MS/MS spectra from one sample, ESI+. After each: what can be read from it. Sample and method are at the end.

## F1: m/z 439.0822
83.0835 6
133.0976 6
148.0526 6
182.9945 7
232.0559 8
245.0325 7
289.0520 14
395.0928 14 C16H20NaO10+ (loss of CO2)
407.0544 11 C16H16NaO11+ (loss of CH4O)
439.0841 100 precursor
Which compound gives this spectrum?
Likely formula C17H20O12 ([M+Na]+, ion C17H20NaO12+). This ion alone may not settle the call. Confidence 0.91. Eluted at 143 s.

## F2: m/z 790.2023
145.0260 14
177.0545 100 C10H9O3+
178.0595 12
233.0192 4
259.1104 9 C19H15O+
387.0906 11 C16H19O11+
404.1235 5
406.1686 11 C17H28NO10+
407.1630 4
409.0743 21 C18H17O11+
Identity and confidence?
Likely formula C16H18O11 ([2M+NH4]+, ion C32H40NO22+). This ion alone may not settle the call. Confidence 0.91. Eluted at 99 s.

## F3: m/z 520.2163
121.0647 23 C8H9O+
133.0909 7
147.0452 8
152.1094 21
175.0380 42 C10H7O3+
177.0485 7
207.0644 100 C11H11O4+
208.0713 16
351.1067 17 C17H19O8+
520.2155 76 precursor
Best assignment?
Composition C26H34NO10+; not identified further. Likely class: Cinnamic acids and derivatives. Confidence 0.99. Eluted at 135 s.

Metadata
Organism: Citrus sinensis
Acquired on: maXis 4G
Extract: ethanol (100%)
Material: leaf
Data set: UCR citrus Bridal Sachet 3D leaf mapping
